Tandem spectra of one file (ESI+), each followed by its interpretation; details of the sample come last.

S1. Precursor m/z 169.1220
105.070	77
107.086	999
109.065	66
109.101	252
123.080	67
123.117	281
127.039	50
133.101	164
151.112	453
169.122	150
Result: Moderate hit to Geranic acid, CC(C)=CCCC(C)=CC(=O)O; C10H16O2 as [M+H]+. The formula is firmer than the structure. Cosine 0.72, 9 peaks. Elutes at 0.0 min.
Annotated peaks: 105.070 C8H9+ (loss of C2H8O2); 107.086 C8H11+ (loss of C2H6O2); 109.065 C7H9O+ (loss of C3H8O); 109.101 C8H13+ (loss of C2H4O2); 123.080 C8H11O+ (loss of C2H6O); 123.117 C9H15+ (loss of CH2O2); 133.101 C10H13+ (loss of 2 H2O); 151.112 C10H15O+ (loss of H2O); 169.122 precursor

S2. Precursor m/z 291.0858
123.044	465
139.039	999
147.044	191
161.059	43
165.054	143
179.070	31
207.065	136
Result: Level 2: epicatechin | C15H14O6 | [M+H]+ | Oc1cc(O)c2c(c1)OC(c1ccc(O)c(O)c1)C(O)C2 Ambiguous: 3`,4,4`,5,7-Pentahydroxyflavan (Oc1cc(O)c2c(c1)OC(c1ccc(O)c(O)c1)CC2O) fits too. Class: Phenylpropanoids and polyketides / Flavonoids. Elutes at 0.7 min.
Annotated peaks: 123.044 C7H7O2+; 139.039 C7H7O3+; 147.044 C9H7O2+; 161.059 C10H9O2+; 165.054 C9H9O3+; 179.070 C10H11O3+; 207.065 C11H11O4+ (loss of C4H4O2)

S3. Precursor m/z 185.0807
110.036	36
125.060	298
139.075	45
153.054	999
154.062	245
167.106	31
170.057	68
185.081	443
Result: Neutral formula C9H12O4 ([M+H]+); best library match 3,4,5-Trimethoxyphenol, SMILES COc1cc(O)cc(OC)c1OC. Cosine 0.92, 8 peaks. Elutes at 1.0 min.
Annotated peaks: 125.060 C7H9O2+ (loss of C2H4O2); 153.054 C8H9O3+ (loss of CH4O); 154.062 C8H10O3+•; 185.081 precursor

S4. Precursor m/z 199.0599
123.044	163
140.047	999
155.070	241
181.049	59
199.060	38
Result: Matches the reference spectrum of Syringic acid. Formula C9H10O5, ion [M+H]+, structure COc1cc(C(=O)O)cc(OC)c1O. Elutes at 1.4 min.
Annotated peaks: 123.044 C7H7O2+ (loss of C2H4O3); 140.047 C7H8O3+•; 155.070 C8H11O3+ (loss of CO2); 181.049 C9H9O4+ (loss of H2O); 199.060 precursor

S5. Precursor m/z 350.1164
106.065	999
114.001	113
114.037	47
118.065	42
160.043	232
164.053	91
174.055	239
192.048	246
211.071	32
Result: Neutral formula C16H19N3O4S ([M+H]+); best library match Ampicillin, SMILES CC1(C)SC2C(NC(=O)C(N)c3ccccc3)C(=O)N2C1C(=O)O. Regioisomers cannot be ruled out by MS2. Belongs to Lactams. Elutes at 1.5 min.
Annotated peaks: 106.065 C7H8N+; 114.001 C4H4NOS+; 114.037 C5H8NS+; 118.065 C8H8N+; 160.043 C6H10NO2S+; 164.053 C9H10NS+; 174.055 C10H8NO2+; 192.048 C10H10NOS+; 211.071 C9H11N2O4+

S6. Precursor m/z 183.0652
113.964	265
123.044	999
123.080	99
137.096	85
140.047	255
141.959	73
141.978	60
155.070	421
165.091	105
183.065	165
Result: Formula C9H10O4, ion [M+H]+. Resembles Syringaldehyde (COc1cc(C=O)cc(OC)c1O) but not peak for peak; possibly an isomer. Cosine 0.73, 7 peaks. Elutes at 1.9 min.
Annotated peaks: 123.044 C7H7O2+ (loss of C2H4O2); 140.047 C7H8O3+•; 155.070 C8H11O3+ (loss of CO); 183.065 precursor

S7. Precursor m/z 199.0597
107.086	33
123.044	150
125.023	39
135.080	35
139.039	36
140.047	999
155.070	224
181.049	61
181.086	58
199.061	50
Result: [M+H]+ of C9H10O5. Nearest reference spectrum Syringic acid, COc1cc(C(=O)O)cc(OC)c1O; the fit is partial, so an isomer is as likely. Elutes at 2.2 min.
Annotated peaks: 123.044 C7H7O2+ (loss of C2H4O3); 125.023 C6H5O3+ (loss of C3H6O2); 139.039 C7H7O3+ (loss of C2H4O2); 140.047 C7H8O3+•; 155.070 C8H11O3+ (loss of CO2); 181.049 C9H9O4+ (loss of H2O); 199.061 precursor

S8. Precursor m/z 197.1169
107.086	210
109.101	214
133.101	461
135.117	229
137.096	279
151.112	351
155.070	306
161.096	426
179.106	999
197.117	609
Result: Formula C11H16O3, ion [M+H]+. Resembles Loliolide (CC1(C)CC(O)CC2(C)OC(=O)C=C12) but not peak for peak; possibly an isomer. Compound class: Organoheterocyclic compounds > Benzofurans. Elutes at 2.3 min.
Annotated peaks: 107.086 C8H11+ (loss of C3H6O3); 109.101 C8H13+ (loss of C3H4O3); 133.101 C10H13+ (loss of CH2O2 + H2O); 135.117 C10H15+ (loss of CH2O3); 137.096 C9H13O+ (loss of C2H4O2); 151.112 C10H15O+ (loss of CH2O2); 161.096 C11H13O+ (loss of 2 H2O); 179.106 C11H15O2+ (loss of H2O); 197.117 precursor

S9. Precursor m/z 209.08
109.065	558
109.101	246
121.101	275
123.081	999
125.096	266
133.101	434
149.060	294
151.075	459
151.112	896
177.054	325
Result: C11H14O5, seen as [M+H-H2O]+. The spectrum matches Genipin, COC(=O)C1=COC(O)C2C(CO)=CCC12 (MSI level 2). A positional isomer or stereoisomer could give the same spectrum. Elutes at 2.4 min.
Annotated peaks: 109.065 C7H9O+; 109.101 C8H13+ (loss of C3O4); 123.081 C8H11O+ (loss of C3H2O3); 149.060 C9H9O2+ (loss of C2H4O2); 151.075 C9H11O2+ (loss of C2H2O2); 177.054 C10H9O3+ (loss of CH4O)

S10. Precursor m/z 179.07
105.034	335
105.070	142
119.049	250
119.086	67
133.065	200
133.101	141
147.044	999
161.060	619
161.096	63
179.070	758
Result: Level 3: C10H10O3 | [M+H]+ | Coniferyl aldehyde or isomer | COc1cc(C=CC=O)ccc1O. Belongs to Benzenoids > Phenols. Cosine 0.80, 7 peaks. Elutes at 2.5 min.
Annotated peaks: 105.070 C8H9+ (loss of C2H2O3); 119.049 C8H7O+ (loss of C2H4O2); 133.065 C9H9O+ (loss of CH2O2); 147.044 C9H7O2+ (loss of CH4O); 161.060 C10H9O2+ (loss of H2O); 179.070 precursor

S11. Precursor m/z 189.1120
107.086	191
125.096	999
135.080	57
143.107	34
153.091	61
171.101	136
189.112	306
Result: Level 3: C9H16O4 | [M+H]+ | Azelaic acid or isomer | O=C(O)CCCCCCCC(=O)O. Compound class: Lipids and lipid-like molecules > Fatty Acyls. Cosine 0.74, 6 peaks. Elutes at 2.6 min.
Annotated peaks: 107.086 C8H11+ (loss of CH6O4); 125.096 C8H13O+ (loss of CH2O2 + H2O); 135.080 C9H11O+ (loss of 3 H2O); 143.107 C8H15O2+ (loss of CH2O2); 153.091 C9H13O2+ (loss of 2 H2O); 171.101 C9H15O3+ (loss of H2O); 189.112 precursor

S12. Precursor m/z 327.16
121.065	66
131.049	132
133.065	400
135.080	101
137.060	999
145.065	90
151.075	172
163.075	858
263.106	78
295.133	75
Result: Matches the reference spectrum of Secoisolariciresinol. Formula C20H26O6, ion [M+H-2H2O]+, structure COc1cc(CC(CO)C(CO)Cc2ccc(O)c(OC)c2)ccc1O. Isomers are not excluded. Elutes at 2.7 min.
Annotated peaks: 121.065 C8H9O+; 131.049 C9H7O+; 133.065 C9H9O+; 135.080 C9H11O+; 137.060 C8H9O2+; 145.065 C10H9O+; 151.075 C9H11O2+; 163.075 C10H11O2+; 263.106 C18H15O2+ (loss of C2H8O2); 295.133 C19H19O3+ (loss of CH4O)

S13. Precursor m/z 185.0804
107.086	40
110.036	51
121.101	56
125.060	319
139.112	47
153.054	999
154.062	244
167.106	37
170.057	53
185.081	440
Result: [M+H]+ of 3,4,5-Trimethoxyphenol (C9H12O4); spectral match. c1c(O)cc(OC)c(OC)c1OC. Belongs to Benzenoids > Phenols. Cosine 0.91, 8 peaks. Elutes at 2.9 min.
Annotated peaks: 125.060 C7H9O2+ (loss of C2H4O2); 153.054 C8H9O3+ (loss of CH4O); 154.062 C8H10O3+•; 185.081 precursor

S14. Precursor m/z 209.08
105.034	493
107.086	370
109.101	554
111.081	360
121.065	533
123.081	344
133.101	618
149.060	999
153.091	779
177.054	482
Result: Neutral formula C11H14O5 ([M+H-H2O]+); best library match Genipin, SMILES COC(=O)C1=COC(O)C2C(CO)=CCC12. (Lipids and lipid-like molecules / Prenol lipids). Elutes at 3.0 min.
Annotated peaks: 105.034 C7H5O+; 107.086 C8H11+; 109.101 C8H13+ (loss of C3O4); 111.081 C7H11O+ (loss of C4H2O3); 121.065 C8H9O+ (loss of C3H4O3); 123.081 C8H11O+ (loss of C3H2O3); 149.060 C9H9O2+ (loss of C2H4O2); 153.091 C9H13O2+ (loss of C2O2); 177.054 C10H9O3+ (loss of CH4O)

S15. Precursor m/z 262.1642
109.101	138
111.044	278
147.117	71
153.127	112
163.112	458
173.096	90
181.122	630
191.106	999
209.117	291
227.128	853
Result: [M+NH4]+ of C12H20O5. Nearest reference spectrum 4-Oxododecanedioic acid, O=C(O)CCCCCCCC(=O)CCC(=O)O; the fit is partial, so an isomer is as likely. Elutes at 3.0 min.
Annotated peaks: 109.101 C8H13+; 111.044 C6H7O2+; 147.117 C11H15+; 153.127 C10H17O+; 163.112 C11H15O+ (loss of CH9NO4); 173.096 C12H13O+ (loss of H11NO4); 181.122 C11H17O2+ (loss of CH7NO3); 191.106 C12H15O2+ (loss of H9NO3); 209.117 C12H17O3+ (loss of 2 H2O + NH3); 227.128 C12H19O4+ (loss of H2O + NH3)

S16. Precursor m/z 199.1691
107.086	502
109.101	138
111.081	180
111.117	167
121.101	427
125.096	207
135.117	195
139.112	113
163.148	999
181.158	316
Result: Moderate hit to gamma-Dodecalactone, CCCCCCCCC1CCC(=O)O1; C12H22O2 as [M+H]+. The formula is firmer than the structure. Belongs to Organoheterocyclic compounds > Lactones. Elutes at 3.9 min.
Annotated peaks: 107.086 C8H11+ (loss of C4H12O2); 109.101 C8H13+ (loss of C4H10O2); 111.081 C7H11O+ (loss of C5H12O); 125.096 C8H13O+ (loss of C4H10O); 135.117 C10H15+ (loss of C2H8O2); 139.112 C9H15O+ (loss of C3H8O); 163.148 C12H19+ (loss of 2 H2O); 181.158 C12H21O+ (loss of H2O)

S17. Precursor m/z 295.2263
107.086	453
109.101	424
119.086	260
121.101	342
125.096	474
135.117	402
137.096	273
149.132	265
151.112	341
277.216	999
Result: [M+H]+ of C18H30O3. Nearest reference: FA 18:3;O; the fit is partial. Class: fatty acid. Elutes at 4.2 min.
Annotated peaks: 107.086 C8H11+; 109.101 C8H13+; 119.086 C9H11+; 135.117 C10H15+; 137.096 C9H13O+; 149.132 C11H17+; 151.112 C10H15O+; 277.216 C18H29O2+ (loss of H2O)

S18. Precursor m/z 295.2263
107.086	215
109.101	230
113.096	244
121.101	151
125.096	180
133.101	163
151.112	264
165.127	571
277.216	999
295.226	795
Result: C18H30O3, [M+H]+: FA 18:3;O or an isomer (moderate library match). Elutes at 4.7 min.
Annotated peaks: 107.086 C8H11+; 109.101 C8H13+; 133.101 C10H13+; 151.112 C10H15O+; 165.127 C11H17O+; 277.216 C18H29O2+ (loss of H2O); 295.226 precursor

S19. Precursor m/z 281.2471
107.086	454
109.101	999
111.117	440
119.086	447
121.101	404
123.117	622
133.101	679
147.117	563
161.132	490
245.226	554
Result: C18H32O2, [M+H]+: FA 18:2 or an isomer (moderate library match). Elutes at 5.1 min.
Annotated peaks: 107.086 C8H11+; 109.101 C8H13+; 111.117 C8H15+; 119.086 C9H11+; 123.117 C9H15+; 133.101 C10H13+; 147.117 C11H15+; 245.226 C18H29+ (loss of 2 H2O)

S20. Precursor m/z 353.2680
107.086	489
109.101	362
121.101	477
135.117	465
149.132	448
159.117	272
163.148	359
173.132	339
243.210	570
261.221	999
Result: Tentative: MG 18:3 (C21H36O4, [M+H]+). The chain is known only by its carbons and double bonds. Elutes at 5.1 min.
Annotated peaks: 107.086 C8H11+; 109.101 C8H13+; 135.117 C10H15+; 149.132 C11H17+; 159.117 C12H15+; 163.148 C12H19+; 173.132 C13H17+; 243.210 C18H27+; 261.221 C18H29O+ (loss of C3H8O3)

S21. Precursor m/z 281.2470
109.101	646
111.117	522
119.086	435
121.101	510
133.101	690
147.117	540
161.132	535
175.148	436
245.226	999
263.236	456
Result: [M+H]+ of C18H32O2. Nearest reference: FA 18:2; the fit is partial. Compound class: fatty acid. Elutes at 5.7 min.
Annotated peaks: 109.101 C8H13+; 111.117 C8H15+; 119.086 C9H11+; 133.101 C10H13+; 147.117 C11H15+; 245.226 C18H29+ (loss of 2 H2O); 263.236 C18H31O+ (loss of H2O)

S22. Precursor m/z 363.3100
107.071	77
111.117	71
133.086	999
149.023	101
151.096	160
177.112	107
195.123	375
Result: Putatively 3,6,9,12-Tetraoxatetracosan-1-ol (C20H42O5, [M+H]+): CCCCCCCCCCCCOCCOCCOCCOCCO Chain isomers are possible. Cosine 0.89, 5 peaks. Elutes at 5.7 min.
Annotated peaks: 151.096 C6H15O4+; 195.123 C8H19O5+

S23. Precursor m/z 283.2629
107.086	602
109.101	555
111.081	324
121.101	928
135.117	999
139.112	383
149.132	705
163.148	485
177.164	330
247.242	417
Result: [M+H]+ of C18H34O2. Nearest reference: FA 18:1; the fit is partial. (fatty acid). Elutes at 5.7 min.
Annotated peaks: 107.086 C8H11+; 109.101 C8H13+; 111.081 C7H11O+; 135.117 C10H15+; 139.112 C9H15O+; 149.132 C11H17+; 247.242 C18H31+ (loss of 2 H2O)

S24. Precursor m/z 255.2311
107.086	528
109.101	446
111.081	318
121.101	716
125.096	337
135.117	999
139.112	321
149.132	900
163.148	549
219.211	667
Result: [M+H]+ of C16H30O2. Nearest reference: FA 16:1; the fit is partial. Elutes at 6.0 min.
Annotated peaks: 107.086 C8H11+; 109.101 C8H13+; 111.081 C7H11O+; 125.096 C8H13O+; 135.117 C10H15+; 139.112 C9H15O+

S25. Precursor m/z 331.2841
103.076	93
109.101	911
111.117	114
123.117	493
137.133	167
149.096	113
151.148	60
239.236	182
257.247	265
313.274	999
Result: Level 3: C19H38O4 | [M+H]+ | MG 16:0 or isomer. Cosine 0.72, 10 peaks. Elutes at 6.4 min.
Annotated peaks: 109.101 C8H13+; 111.117 C8H15+; 123.117 C9H15+; 137.133 C10H17+; 151.148 C11H19+; 239.236 C16H31O+ (loss of C3H8O3); 257.247 C16H33O2+ (loss of C3H6O2); 313.274 C19H37O3+ (loss of H2O)

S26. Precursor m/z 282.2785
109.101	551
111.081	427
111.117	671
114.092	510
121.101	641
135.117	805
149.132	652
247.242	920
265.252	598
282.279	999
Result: Level 3: C18H35NO | [M+H]+ | FA 18:1 amide or isomer. The chain is known only by its carbons and double bonds. Elutes at 6.5 min.
Annotated peaks: 109.101 C8H13+; 111.081 C7H11O+; 111.117 C8H15+; 114.092 C6H12NO+; 135.117 C10H15+; 149.132 C11H17+; 247.242 C18H31+ (loss of H2O + NH3); 265.252 C18H33O+ (loss of NH3); 282.279 precursor

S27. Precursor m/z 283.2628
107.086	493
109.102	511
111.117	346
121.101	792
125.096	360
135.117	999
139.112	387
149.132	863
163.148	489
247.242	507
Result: Tentative: FA 18:1 (C18H34O2, [M+H]+). Elutes at 6.6 min.
Annotated peaks: 107.086 C8H11+; 109.102 C8H13+; 111.117 C8H15+; 125.096 C8H13O+; 135.117 C10H15+; 139.112 C9H15O+; 149.132 C11H17+; 247.242 C18H31+ (loss of 2 H2O)

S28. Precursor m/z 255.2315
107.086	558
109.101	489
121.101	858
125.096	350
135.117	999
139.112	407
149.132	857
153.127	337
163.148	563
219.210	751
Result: Level 3: C16H30O2 | [M+H]+ | FA 16:1 or isomer. Compound class: fatty acid. Elutes at 6.7 min.
Annotated peaks: 107.086 C8H11+; 109.101 C8H13+; 125.096 C8H13O+; 135.117 C10H15+; 139.112 C9H15O+; 153.127 C10H17O+

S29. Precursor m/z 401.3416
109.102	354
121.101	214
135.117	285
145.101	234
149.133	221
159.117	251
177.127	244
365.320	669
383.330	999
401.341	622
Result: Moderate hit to 7-Oxocholesterol, CC(C)CCCC(C)C1CCC2C3C(=O)C=C4CC(O)CCC4(C)C3CCC12C; C27H44O2 as [M+H]+. The formula is firmer than the structure. Compound class: Lipids and lipid-like molecules / Steroids and steroid derivatives. Elutes at 7.2 min.
Annotated peaks: 109.102 C8H13+; 135.117 C10H15+; 145.101 C11H13+; 149.133 C11H17+; 159.117 C12H15+; 177.127 C12H17O+; 365.320 C27H41+ (loss of 2 H2O); 383.330 C27H43O+ (loss of H2O); 401.341 precursor

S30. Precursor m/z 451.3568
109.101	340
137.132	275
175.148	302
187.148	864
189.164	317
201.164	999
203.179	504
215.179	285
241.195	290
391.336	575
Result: Level 2: methyl betulonate | C31H48O3 | [M+H-H2O]+ | C=C(C)C1CCC2(C(=O)OC)CCC3(C)C(CCC4C5(C)CCC(=O)C(C)(C)C5CCC43C)C12. Class: Lipids and lipid-like molecules / Prenol lipids. Elutes at 7.3 min.
Annotated peaks: 109.101 C8H13+; 137.132 C10H17+; 175.148 C13H19+; 187.148 C14H19+; 189.164 C14H21+; 201.164 C15H21+; 203.179 C15H23+; 215.179 C16H23+; 241.195 C18H25+; 391.336 C29H43+ (loss of C2H4O2)

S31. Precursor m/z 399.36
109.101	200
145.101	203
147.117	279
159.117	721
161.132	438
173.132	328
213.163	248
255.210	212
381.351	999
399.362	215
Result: [M+H]+ of C28H46O. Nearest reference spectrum Brassicasterol, CC(C)C(C)C=CC(C)C1CCC2C3CC=C4CC(O)CCC4(C)C3CCC12C; the fit is partial, so an isomer is as likely. (Lipids and lipid-like molecules > Steroids and steroid derivatives). Elutes at 7.4 min.
Annotated peaks: 145.101 C11H13+; 147.117 C11H15+; 159.117 C12H15+; 161.132 C12H17+; 173.132 C13H17+; 213.163 C16H21+; 255.210 C19H27+; 381.351 C28H45+ (loss of H2O); 399.362 precursor

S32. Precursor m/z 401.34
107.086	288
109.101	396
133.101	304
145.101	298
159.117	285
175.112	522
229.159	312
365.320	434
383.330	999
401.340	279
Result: Formula C27H44O2, ion [M+H]+. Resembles 7-Oxocholesterol (CC(C)CCCC(C)C1CCC2C3C(=O)C=C4CC(O)CCC4(C)C3CCC12C) but not peak for peak; possibly an isomer. The isomer 7alpha-Hydroxy-4-cholesten-3-one (CC(C)CCCC(C)C1CCC2C3C(O)C=C4CC(=O)CCC4(C)C3CCC12C) fits about as well. Elutes at 7.6 min.
Annotated peaks: 107.086 C8H11+; 109.101 C8H13+; 133.101 C10H13+; 145.101 C11H13+; 159.117 C12H15+; 175.112 C12H15O+; 229.159 C16H21O+; 365.320 C27H41+ (loss of 2 H2O); 383.330 C27H43O+ (loss of H2O); 401.340 precursor

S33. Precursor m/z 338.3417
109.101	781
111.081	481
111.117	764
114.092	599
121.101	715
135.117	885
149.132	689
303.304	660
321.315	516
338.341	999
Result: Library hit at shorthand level: FA 22:1 amide | C22H43NO | [M+H]+. (fatty acid amide). Elutes at 7.6 min.
Annotated peaks: 109.101 C8H13+; 111.117 C8H15+; 114.092 C6H12NO+; 135.117 C10H15+; 149.132 C11H17+; 303.304 C22H39+ (loss of H2O + NH3); 321.315 C22H41O+ (loss of NH3); 338.341 precursor

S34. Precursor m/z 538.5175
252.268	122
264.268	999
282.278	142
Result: Fragments are those of a ceramide. Mass fits Cer 18:1;O2/16:0, C34H67NO3, as [M+H]+. Elutes at 8.7 min.
Annotated peaks: 252.268 C17H34N+; 264.268 C18H34N+

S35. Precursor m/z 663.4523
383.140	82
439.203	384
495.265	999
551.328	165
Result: Putatively Tris(2,4-di-tert-butylphenyl)phosphate (C42H63O4P, [M+H]+): CC(C)(C)c1ccc(OP(=O)(Oc2ccc(C(C)(C)C)cc2C(C)(C)C)Oc2ccc(C(C)(C)C)cc2C(C)(C)C)c(C(C)(C)C)c1 Regioisomers cannot be ruled out by MS2. Elutes at 8.8 min.
Annotated peaks: 383.140 C22H24O4P+; 439.203 C26H32O4P+; 495.265 C30H40O4P+; 551.328 C34H48O4P+

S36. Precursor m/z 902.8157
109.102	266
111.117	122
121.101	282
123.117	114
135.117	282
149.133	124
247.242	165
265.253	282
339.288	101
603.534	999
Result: Level 3: TG 54:3 | C57H104O6 | [M+NH4]+. Sum composition; the individual chains are not resolved. Elutes at 9.4 min.
Annotated peaks: 109.102 C8H13+; 111.117 C8H15+; 123.117 C9H15+; 135.117 C10H15+; 149.133 C11H17+; 247.242 C18H31+; 265.253 C18H33O+; 339.288 C21H39O3+; 603.534 C39H71O4+

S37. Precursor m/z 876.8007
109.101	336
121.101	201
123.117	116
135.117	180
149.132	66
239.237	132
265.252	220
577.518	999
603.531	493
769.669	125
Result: Level 3: TG 52:2 | C55H102O6 | [M+NH4]+. Elutes at 9.5 min.
Annotated peaks: 109.101 C8H13+; 123.117 C9H15+; 135.117 C10H15+; 149.132 C11H17+; 239.237 C16H31O+; 265.252 C18H33O+; 577.518 C37H69O4+

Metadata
The study covers: Homo sapiens, Felis catus
MS platform: qExactive
Preparation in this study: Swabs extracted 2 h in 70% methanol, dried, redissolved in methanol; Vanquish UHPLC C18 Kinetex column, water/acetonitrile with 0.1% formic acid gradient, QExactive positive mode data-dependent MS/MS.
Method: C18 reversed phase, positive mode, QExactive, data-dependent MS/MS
Extract: 70% methanol swab extract
Study: Fermentation Festival Samples GNPS
